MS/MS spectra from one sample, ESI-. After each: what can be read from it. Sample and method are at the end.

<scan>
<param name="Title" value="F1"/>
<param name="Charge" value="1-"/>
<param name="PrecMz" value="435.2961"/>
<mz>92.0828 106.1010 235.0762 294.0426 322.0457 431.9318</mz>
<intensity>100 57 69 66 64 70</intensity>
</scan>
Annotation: Unknown. Observed at 737 s. Collision energy 40.

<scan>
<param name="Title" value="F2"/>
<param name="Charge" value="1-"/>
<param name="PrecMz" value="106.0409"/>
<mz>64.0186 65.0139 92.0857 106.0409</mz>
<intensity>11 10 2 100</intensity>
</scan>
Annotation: Ion C5H4N3-, likely [M-H]- of C5H5N3; structure open. (p = 0.98). Observed at 734 s. Collision energy 40.
Ranked candidates for C5H5N3 [M-H]-: 2-(1-aminoethylidene)propanedinitrile, CC(N)=C(C#N)C#N (0.06) | CC(CC#N)=NC#N (in silico) (0.05) | something else (0.89)
Peak formulas, by exact mass: 64.0186 C4H2N- loss of CH2N2 | 65.0139 C3HN2- loss of C2H3N | 106.0409 precursor

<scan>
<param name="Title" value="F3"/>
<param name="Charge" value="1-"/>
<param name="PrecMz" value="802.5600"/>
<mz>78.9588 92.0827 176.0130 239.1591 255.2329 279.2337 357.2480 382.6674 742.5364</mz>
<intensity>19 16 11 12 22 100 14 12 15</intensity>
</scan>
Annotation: Lipid: PC 16:0_18:2 (C42H80NO8P, [M+HCOO]-). Observed at 716 s. Collision energy 40.
Peak formulas, by exact mass: 78.9588 O3P- | 255.2329 C16H31O2- | 279.2337 C18H31O2-

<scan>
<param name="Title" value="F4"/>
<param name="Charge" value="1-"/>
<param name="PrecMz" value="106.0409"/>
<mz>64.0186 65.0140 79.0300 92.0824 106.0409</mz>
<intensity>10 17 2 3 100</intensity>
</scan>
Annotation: Ion C5H4N3-, likely [M-H]- of C5H5N3; structure open. (p = 0.98). Observed at 723 s. Collision energy 40.
Ranked candidates for C5H5N3 [M-H]-: 2-(1-aminoethylidene)propanedinitrile, CC(N)=C(C#N)C#N (0.06) | CC(CC#N)=NC#N (in silico) (0.05) | something else (0.89)
Peak formulas, by exact mass: 64.0186 C4H2N- loss of CH2N2 | 65.0140 C3HN2- loss of C2H3N | 79.0300 C4H3N2- loss of HCN | 106.0409 precursor

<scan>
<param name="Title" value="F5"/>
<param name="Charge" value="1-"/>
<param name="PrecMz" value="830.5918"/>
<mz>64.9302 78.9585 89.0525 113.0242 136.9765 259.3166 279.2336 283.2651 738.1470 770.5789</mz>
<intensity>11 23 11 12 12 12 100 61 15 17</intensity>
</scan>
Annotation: Ion C45H85NO10P-, likely [M+HCOO]- of C44H84NO8P; structure open. Class: Glycerophospholipids. (p = 0.93). Observed at 725 s. Collision energy 40.
Peak formulas, by exact mass: 78.9585 O3P- | 113.0242 C5H5O3- | 279.2336 C18H31O2- | 283.2651 C18H35O2-

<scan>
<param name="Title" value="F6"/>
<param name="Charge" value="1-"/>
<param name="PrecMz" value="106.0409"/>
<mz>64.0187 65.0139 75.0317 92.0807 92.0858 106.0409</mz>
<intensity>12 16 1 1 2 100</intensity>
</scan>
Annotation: Ion C5H4N3-, likely [M-H]- of C5H5N3; structure open. (p = 0.98). Observed at 713 s. Collision energy 40.
Ranked candidates for C5H5N3 [M-H]-: 2-(1-aminoethylidene)propanedinitrile, CC(N)=C(C#N)C#N (0.06) | CC(CC#N)=NC#N (in silico) (0.05) | something else (0.89)
Peak formulas, by exact mass: 64.0187 C4H2N- loss of CH2N2 | 65.0139 C3HN2- loss of C2H3N | 106.0409 precursor

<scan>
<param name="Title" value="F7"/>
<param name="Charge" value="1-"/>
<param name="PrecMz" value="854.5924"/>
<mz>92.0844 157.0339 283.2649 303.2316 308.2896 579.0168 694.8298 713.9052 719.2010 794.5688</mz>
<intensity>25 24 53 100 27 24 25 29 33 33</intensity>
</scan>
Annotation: Level 3: PC 18:0_20:4 | C46H84NO8P | [M+HCOO]-. Observed at 718 s. Collision energy 40.
Peak formulas, by exact mass: 283.2649 C18H35O2- | 794.5688 C45H81NO8P- loss of C2H4O2

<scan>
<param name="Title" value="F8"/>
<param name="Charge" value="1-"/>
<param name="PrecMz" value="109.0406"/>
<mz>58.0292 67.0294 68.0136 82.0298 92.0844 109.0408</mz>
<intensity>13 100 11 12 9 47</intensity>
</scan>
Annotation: Ion C5H5N2O-, likely [M-H]- of C5H6N2O; structure open. (p = 0.97). Observed at 728 s. Collision energy 40.
Ranked candidates for C5H6N2O [M-H]-: N-[(Z)-2-cyanoethenyl]acetamide, CC(=O)NC=CC#N (0.30) | N-(1-cyanoethenyl)acetamide, C=C(C#N)NC(C)=O (0.12) | 1-Acetylimidazole, CC(=O)n1ccnc1 (0.04) | something else (0.54)
Peak formulas, by exact mass: 67.0294 C3H3N2- loss of C2H2O | 68.0136 C3H2NO- loss of C2H3N | 82.0298 C4H4NO- loss of HCN | 109.0408 precursor

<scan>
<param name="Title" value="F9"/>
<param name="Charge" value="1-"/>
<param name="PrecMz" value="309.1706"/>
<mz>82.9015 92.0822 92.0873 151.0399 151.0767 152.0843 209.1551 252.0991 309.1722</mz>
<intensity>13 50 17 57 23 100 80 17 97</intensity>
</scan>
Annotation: Composition C17H25O5-; not identified further. (p = 0.99). Observed at 732 s. Collision energy 40.
Peak formulas, by exact mass: 151.0399 C8H7O3- | 151.0767 C9H11O2- | 152.0843 C9H12O2-• | 209.1551 C13H21O2- | 309.1722 precursor

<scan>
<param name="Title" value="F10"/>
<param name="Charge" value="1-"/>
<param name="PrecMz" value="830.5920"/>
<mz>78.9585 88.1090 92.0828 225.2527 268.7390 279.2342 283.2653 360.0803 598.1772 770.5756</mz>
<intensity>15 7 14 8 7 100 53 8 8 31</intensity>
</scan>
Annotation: Ion C45H85NO10P-, likely [M+HCOO]- of C44H84NO8P; structure open. (p = 0.97). Observed at 736 s. Collision energy 40.
Peak formulas, by exact mass: 78.9585 O3P- | 283.2653 C18H35O2-

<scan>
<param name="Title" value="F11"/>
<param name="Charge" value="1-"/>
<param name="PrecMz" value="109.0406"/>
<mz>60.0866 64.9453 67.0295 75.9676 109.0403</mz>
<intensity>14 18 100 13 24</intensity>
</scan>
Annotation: Ion C5H5N2O-, likely [M-H]- of C5H6N2O; structure open. (p = 0.92). Observed at 717 s. Collision energy 40.
Ranked candidates for C5H6N2O [M-H]-: 1-Acetylimidazole, CC(=O)n1ccnc1 (0.36) | something else (0.64)
Peak formulas, by exact mass: 67.0295 C3H3N2- loss of C2H2O | 109.0403 precursor

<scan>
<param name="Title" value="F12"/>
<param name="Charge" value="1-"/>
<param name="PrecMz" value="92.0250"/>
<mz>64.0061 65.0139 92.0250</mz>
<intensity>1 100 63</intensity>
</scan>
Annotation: Ion C4H2N3-, likely [M-H]- of C4H3N3; structure open. (p = 0.99). Observed at 697 s. Collision energy 40.
Ranked candidates for C4H3N3 [M-H]-: 2-(aminomethylidene)propanedinitrile, N#CC(C#N)=CN (0.29) | 2-aminobut-2-enedinitrile, N#CC=C(N)C#N (0.05) | 1H-pyrazole-4-carbonitrile, N#Cc1cn[nH]c1 (0.04) | something else (0.62)
Peak formulas, by exact mass: 65.0139 C3HN2- loss of HCN | 92.0250 precursor

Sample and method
Organism or sample type: Canis lupus familiaris
Acquired on: Thermo Q Exactive Orbitrap
Material: serum
Run details: chromatography: Reversed phase; ACE Excel 2 C18-PFP (100 x 2.1mm, 2um)
Title: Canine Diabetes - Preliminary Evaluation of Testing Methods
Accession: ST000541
